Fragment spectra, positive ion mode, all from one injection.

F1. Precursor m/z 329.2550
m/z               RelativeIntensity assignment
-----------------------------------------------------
85.102            7                 C6H13+ (*CCCCCC)
95.085            20                C7H11+
97.076            7                 C5H9N2+
112.087           86                C5H10N3+
113.071           26                C5H9N2O+
114.103           27                C5H12N3+
115.087           73                C5H11N2O+
116.071           115               C5H10NO2+
130.097           20                C5H12N3O+
153.160           7
155.144           11                C10H19O+ (*C(=O)CCCCCCCCC)
158.093           332               C6H12N3O2+ (*C(CCCN=C(N)N)C(=O)O)
172.170           11                C10H22NO+ (*NC(=O)CCCCCCCCC)
175.119           169               C6H15N4O2+ (*NC(CCCN=C(N)N)C(=O)O)
226.215           8
251.212           8                 C15H27N2O+ (loss of CH6N2O2)
269.223           54                C15H29N2O2+ (loss of CH4N2O)
270.206           148               C15H28NO3+ (*CCCC(NC(=O)CCCCCCCCC)C(=O)O)
311.245           12                C16H31N4O2+ (loss of H2O)
312.228           148               C16H30N3O3+ (loss of NH3)
329.255           999               C16H33N4O3+ (precursor)
Assignment: Level 2: C10:0 N-Acyl Arginine | C16H32N4O3 | [M+H]+ | CCCCCCCCCC(=O)NC(CCCN=C(N)N)C(=O)O. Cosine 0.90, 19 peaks. Eluted at 3.6 min.

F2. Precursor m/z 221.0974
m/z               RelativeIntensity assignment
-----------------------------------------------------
91.054            9
105.034           56                C7H5O+
115.054           128               C9H7+
143.049           236               C10H7O+ (loss of C6H6)
161.060           12
174.986           7
178.078           27                C14H10+•
193.101           112               C15H13+ (loss of CO)
202.078           42                C16H10+•
203.086           264               C16H11+ (loss of H2O)
221.096           999               C16H13O+ (precursor)
Assignment: Composition C16H13O+; not identified further. Estimated probability 1.00. Eluted at 3.8 min.

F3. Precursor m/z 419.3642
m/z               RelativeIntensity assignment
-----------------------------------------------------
105.070           668               C8H9+
117.070           285               C9H9+
131.086           330               C10H11+
145.102           68                C11H13+
148.980           45
355.300           60                C25H39O+ (loss of CH8N2O)
384.327           999               C26H42NO+ (loss of H2O + NH3)
401.353           181               C26H45N2O+ (loss of H2O)
Assignment: Composition C26H47N2O2+; not identified further. Estimated probability 0.99. Eluted at 4.8 min.

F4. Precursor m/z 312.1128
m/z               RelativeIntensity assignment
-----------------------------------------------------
167.060           68                C11H7N2+
185.071           999               C11H9N2O+
213.066           427
312.113           664               C20H14N3O+ (precursor)
Assignment: C20H14N3O+; most likely C20H13N3O as [M+H]+. No structure assigned. Estimated probability 0.99. Eluted at 4.9 min.
Ranked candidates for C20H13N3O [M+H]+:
(1H-Indol-3-yl)(9H-pyrido[3,4-b]indol-1-yl)methanone, O=C(c1c[nH]c2ccccc12)c1nccc2c1[nH]c1ccccc12 (16%)
Marinoquinoline F, O=C(c1c[nH]c2ccccc12)c1nc2ccccc2c2cc[nH]c12 (10%)
other (74%)

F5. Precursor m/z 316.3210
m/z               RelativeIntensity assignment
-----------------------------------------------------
85.101            21                C6H13+
88.076            121
106.086           239
298.310           12                C19H40NO+ (loss of H2O)
316.321           999               C19H42NO2+ (precursor)
Assignment: Composition C19H42NO2+; not identified further. Estimated probability 1.00. Eluted at 5.0 min.

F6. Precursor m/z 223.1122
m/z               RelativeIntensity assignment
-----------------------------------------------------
105.034           176               C7H5O+
117.070           160               C9H9+
145.065           999               C10H9O+ (loss of C6H6)
205.102           155               C16H13+ (loss of H2O)
223.112           406               C16H15O+ (precursor)
Assignment: C16H15O+; most likely C16H14O as [M+H]+. No structure assigned. Estimated probability 0.96. Eluted at 5.0 min.
Ranked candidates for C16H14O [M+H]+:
4-phenyl-3,4-dihydro-2H-naphthalen-1-one, O=C1CCC(c2ccccc2)c2ccccc21 (9%)
Dypnone, CC(=CC(=O)c1ccccc1)c1ccccc1 (7%)
other (84%)

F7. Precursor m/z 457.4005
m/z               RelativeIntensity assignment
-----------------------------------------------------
83.086            9
88.076            29                C4H10NO+
97.101            10
112.076           47                C6H10NO+
116.071           390               C5H10NO2+
121.101           9
158.081           143               C7H12NO3+
282.279           13
334.311           12
380.316           98                C23H42NO3+ (loss of C3H11NO)
398.327           194               C23H44NO4+ (loss of C3H9N)
457.401           999               C26H53N2O4+ (precursor)
Assignment: Composition C26H53N2O4+; not identified further. Estimated probability 0.99. Eluted at 5.1 min.

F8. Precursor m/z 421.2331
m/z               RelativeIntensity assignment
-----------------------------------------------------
141.089           13                C6H14NaO2+
142.939           18
146.982           273               C2H5NaO4P+
203.045           58                C6H13NaO4P+
221.055           105               C6H15NaO5P+
321.144           271               C12H27NaO6P+
339.159           43
421.233           999               C18H39NaO7P+ (precursor)
Assignment: C18H39NaO7P+; most likely C18H39O7P as [M+Na]+. No structure assigned. Estimated probability 1.00. Eluted at 5.3 min.
Ranked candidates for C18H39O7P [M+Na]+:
Tri(butoxyethyl)phosphate, CCCCOCCOP(=O)(OCCOCCCC)OCCOCCCC (17%)
other (83%)

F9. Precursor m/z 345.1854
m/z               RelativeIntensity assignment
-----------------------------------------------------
91.055            92                C7H7+
105.034           111               C7H5O+
117.070           52                C9H9+
129.070           69                C10H9+
131.086           999               C10H11+
132.120           71
133.065           91                C9H9O+
145.065           66                C10H9O+
147.082           51
233.133           319               C18H17+
251.143           435               C18H19O+ (loss of C6H6O)
267.083           56
Assignment: Ion formula probably C24H25O2+. Estimated probability 0.84. Eluted at 5.3 min.

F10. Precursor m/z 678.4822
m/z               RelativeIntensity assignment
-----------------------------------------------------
81.070            69                C6H9+
83.086            64                C6H11+
85.101            281               C6H13+
87.044            223               C4H7O2+
89.060            999               C4H9O2+
95.086            153               C7H11+
97.101            64                C7H13+
109.101           134               C8H13+
121.065           218               C8H9O+
131.071           65                C6H11O3+
133.086           773               C6H13O3+
135.081           43                C9H11O+
147.081           151               C10H11O+
165.091           70                C10H13O2+
177.112           156               C8H17O4+
221.140           45
247.206           332               C17H27O+
291.232           427               C19H31O2+
335.257           50                C21H35O3+
419.175           38
537.488           791               C34H65O4+
661.456           53                C35H65O11+ (loss of NH3)
Assignment: Formula C35H64O11 ([M+NH4]+), rings plus double bonds: 4. No structure assigned. Eluted at 5.3 min.

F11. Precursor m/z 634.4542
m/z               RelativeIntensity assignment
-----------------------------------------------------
84.991            30
85.101            192               C6H13+
87.044            147               C4H7O2+
89.060            999               C4H9O2+
121.065           263               C8H9O+
131.071           76                C6H11O3+
133.086           776               C6H13O3+
147.080           119               C10H11O+
165.091           146               C10H13O2+
177.112           206               C8H17O4+
177.126           38
209.117           36                C12H17O3+
247.206           289               C17H27O+
247.790           37
273.222           53                C19H29O+
283.176           31
291.232           320               C19H31O2+
326.026           33
335.258           32                C21H35O3+
447.348           66
617.424           67                C33H61O10+ (loss of NH3)
634.461           38
Assignment: C33H60O10, [M+NH4]+: Nonoxynol-9 or an isomer (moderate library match). CCCCCCCCCc1ccc(OCCOCCOCCOCCOCCOCCOCCOCCOCCO)cc1. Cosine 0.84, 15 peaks. Eluted at 5.4 min.

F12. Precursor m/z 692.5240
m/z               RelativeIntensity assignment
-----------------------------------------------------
81.070            168               C6H9+
83.086            117               C6H11+
85.101            64                C6H13+
95.086            219               C7H11+
97.101            93                C7H13+
109.101           137               C8H13+
111.117           61                C8H15+
123.117           83                C9H15+
125.133           25
137.133           37
151.149           25
268.263           48                C17H34NO+
447.347           21
551.504           999               C35H67O4+
Assignment: Fragments are those of a phosphatidylethanolamine. Mass fits PE 32:0, C37H74NO8P, as [M+H]+. Eluted at 5.4 min.

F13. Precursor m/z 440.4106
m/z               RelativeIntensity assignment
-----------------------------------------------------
81.070            25
84.081            32                C5H10N+
85.065            51                C5H9O+
102.092           170               C5H12NO+
123.117           38                C9H15+
184.170           16
283.263           545               C18H35O2+
300.290           109               C18H38NO2+
340.322           735               C21H42NO2+
384.348           19
440.411           999               C27H54NO3+ (precursor)
Assignment: C27H54NO3+; most likely C27H53NO3 as [M+H]+. No structure assigned. Likely class: Fatty Acyls. Estimated probability 0.98. Eluted at 5.4 min.
Ranked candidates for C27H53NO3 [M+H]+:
CCCCCCCCCCCCCCCC(=O)OCCN1C(C)(C)CC(O)CC1(C)C (in silico) (20%)
other (80%)

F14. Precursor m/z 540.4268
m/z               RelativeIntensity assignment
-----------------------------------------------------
81.070            104               C6H9+
84.081            50                C5H10N+
95.086            23
102.091           237               C5H12NO+
123.117           295               C9H15+
283.263           500               C18H35O2+
300.290           22
340.322           999               C21H42NO2+
366.337           47                C23H44NO2+
540.427           564               C31H58NO6+ (precursor)
Assignment: Composition C31H58NO6+; not identified further. Likely class: Fatty Acyls. Estimated probability 0.99. Eluted at 5.4 min.

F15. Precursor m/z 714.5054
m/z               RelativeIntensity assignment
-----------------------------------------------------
81.070            42                C6H9+
83.086            25
85.101            29
95.086            81                C7H11+
97.101            32
109.101           34
120.966           723
123.117           21
145.998           26
164.009           999               C2H8NNaO4P+
551.504           279
573.406           26
573.487           363               C35H66NaO4+
671.466           197               C35H69NaO8P+ (loss of C2H5N)
677.124           24
714.509           237               C37H74NNaO8P+ (precursor)
Assignment: C37H74NNaO8P+; most likely C37H74NO8P as [M+Na]+. No structure assigned. Estimated probability 0.97. Eluted at 5.5 min.

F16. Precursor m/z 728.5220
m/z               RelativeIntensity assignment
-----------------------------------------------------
81.070            63                C6H9+
95.086            125               C7H11+
97.102            55                C7H13+
109.101           31
120.966           815
145.997           30
157.101           31
164.009           999               C2H8NNaO4P+
186.891           27
234.237           25
240.852           24
409.690           27
565.518           281
587.501           332               C36H68NaO4+
685.483           225
728.524           302               C38H76NNaO8P+ (precursor)
Assignment: Lipid PE 33:0 (C38H76NO8P, [M+Na]+); chains and positions are not fixed. Estimated probability 0.97. Eluted at 5.5 min.

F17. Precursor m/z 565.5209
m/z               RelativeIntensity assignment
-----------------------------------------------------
81.070            301               C6H9+
83.022            22
83.052            21
83.086            185               C6H11+
85.102            181               C6H13+
95.086            356               C7H11+
97.101            205               C7H13+
109.101           222               C8H13+
111.117           41                C8H15+
123.117           161               C9H15+
137.133           34                C10H17+
193.904           25
282.279           155
309.104           23
310.311           136
327.337           30
435.432           22
438.666           26
447.345           55
469.526           25
565.521           999               C36H69O4+ (precursor)
Assignment: Ion formula probably C36H69O4+. Eluted at 5.6 min.

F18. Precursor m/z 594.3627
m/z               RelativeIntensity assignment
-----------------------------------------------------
121.065           20
137.060           77                C8H9O2+
154.087           44                C8H12NO2+
182.082           40                C9H12NO3+
183.066           37
238.145           22
284.149           282               C14H22NO5+
340.213           298               C18H30NO5+
351.235           24
362.197           41
380.047           21
396.275           100               C22H38NO5+
400.236           37
414.653           20
422.217           44                C20H33NNaO7+
452.337           159
474.320           81
512.359           257
534.342           979               C28H49NNaO7+ (loss of C2H4O2)
550.315           21
594.362           999               C30H53NNaO9+ (precursor)
Assignment: C30H53NNaO9+; most likely C30H53NO9 as [M+Na]+. No structure assigned. Estimated probability 0.91. Eluted at 5.6 min.

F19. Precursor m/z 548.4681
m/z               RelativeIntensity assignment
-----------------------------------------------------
87.044            52                C4H7O2+
88.076            64
102.091           27
219.175           596               C15H23O+
270.279           999               C17H36NO+
288.291           29
480.268           53
548.468           912               C34H62NO4+ (precursor)
Assignment: The ion is best explained as C34H62NO4+. Eluted at 5.6 min.

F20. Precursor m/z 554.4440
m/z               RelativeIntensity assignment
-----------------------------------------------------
81.070            114               C6H9+
84.081            59                C5H10N+
95.086            23
102.092           196               C5H12NO+
115.039           29
123.117           227               C9H15+
283.263           498               C18H35O2+
283.293           24
340.322           999               C21H42NO2+
366.338           22
554.443           357               C32H60NO6+ (precursor)
Assignment: Composition C32H60NO6+; not identified further. Estimated probability 0.96. Eluted at 5.6 min.

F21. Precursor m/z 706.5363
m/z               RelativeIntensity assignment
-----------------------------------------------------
81.070            105               C6H9+
83.086            77                C6H11+
85.102            53                C6H13+
95.086            162               C7H11+
97.101            75                C7H13+
109.101           86                C8H13+
111.117           37
123.117           60                C9H15+
137.132           29
268.264           31
565.521           999               C36H69O4+
Assignment: PE 33:0, C38H76NO8P, [M+H]+; phosphatidylethanolamine by its class-specific fragments. Eluted at 5.6 min.

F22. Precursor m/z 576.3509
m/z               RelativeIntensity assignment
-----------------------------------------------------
108.045           28                C6H6NO+
119.086           18
133.102           21
161.133           113               C12H17+
165.089           18
205.123           180               C13H17O2+
220.134           20
237.110           177               C11H18NaO4+
237.146           20
248.128           573               C14H18NO3+
263.127           55                C13H20NaO4+
266.139           585               C14H20NO4+
284.149           171               C14H22NO5+
293.172           267               C15H26NaO4+
308.148           23
319.190           52
340.211           25
379.211           18
404.204           29                C20H31NNaO6+
421.259           105
435.273           83
576.351           999               C30H51NNaO8+ (precursor)
Assignment: Composition C30H51NNaO8+; not identified further. Another ion of the same compound would help confirm this. Estimated probability 0.94. Eluted at 5.6 min.

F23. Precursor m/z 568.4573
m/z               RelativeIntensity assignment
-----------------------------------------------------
81.070            103               C6H9+
84.081            53                C5H10N+
95.086            26
102.092           252               C5H12NO+
123.117           282               C9H15+
311.294           513               C20H39O2+
368.353           999               C23H46NO2+
394.368           40                C25H48NO2+
568.458           566               C33H62NO6+ (precursor)
Assignment: Composition C33H62NO6+; not identified further. Likely class: Fatty Acyls. Estimated probability 0.99. Eluted at 5.7 min.

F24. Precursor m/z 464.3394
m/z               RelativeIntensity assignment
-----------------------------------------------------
121.102           22
145.102           25
149.096           257               C10H13O+
163.076           23
163.112           93                C11H15O+
173.096           34
188.108           28
190.123           307               C12H16NO+
191.107           432               C12H15O2+
208.134           35
209.118           36
219.101           60                C13H15O3+
232.134           389               C14H18NO2+
250.144           999               C14H20NO3+
260.127           26
265.179           28
278.139           250               C15H20NO4+
306.207           176               C18H28NO3+
352.177           29
352.213           79                C19H30NO5+
Assignment: Composition C27H46NO5+; not identified further. Estimated probability 0.92. Eluted at 5.8 min.

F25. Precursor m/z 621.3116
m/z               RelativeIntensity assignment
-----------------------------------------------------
83.049            44                C5H7O+
143.086           26
147.117           97                C11H15+
159.081           150               C11H11O+
175.016           51                C6H8O4P+
213.164           68                C16H21+
215.143           251               C15H19O+
223.052           891               C11H12O3P+
241.063           124               C11H14O4P+
241.196           51                C18H25+
243.175           85                C17H23O+
244.998           51                C5H11O7P2+
271.206           343               C19H27O+
279.114           417               C15H20O3P+
297.125           63                C15H22O4P+
335.177           288               C19H28O3P+
397.060           113               C17H19O7P2+
433.154           105               C19H31O7P2+
453.123           402               C21H27O7P2+
509.186           999               C25H35O7P2+
565.250           187               C29H43O7P2+ (loss of C4H8)
621.310           612               C33H51O7P2+ (precursor)
Assignment: C33H51O7P2+; most likely C33H50O7P2 as [M+H]+. No structure assigned. Estimated probability 0.96. Eluted at 5.9 min.
Ranked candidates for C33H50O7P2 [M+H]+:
CC(C)(C)c1ccc(OP2OCC3(CO2)COP(=O)(Oc2ccc(C(C)(C)C)cc2C(C)(C)C)OC3)c(C(C)(C)C)c1 (30%)
CC(C)(C)c1ccc(OP2(=O)OCC3(CO2)COP(=O)(c2ccc(C(C)(C)C)cc2C(C)(C)C)OC3)c(C(C)(C)C)c1 (in silico) (4%)
other (66%)

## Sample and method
Organism or sample type: Bacillus subtilis
Acquired on: Q Exactive
Run details: genotype: surfactin (srf) cluster knockout
Data set: IIN - Bacillus subtilis delta-SRF
Tags: Metabolomics, Surfactine, Bacillus subtilis, Ion Identity Networking
MassIVE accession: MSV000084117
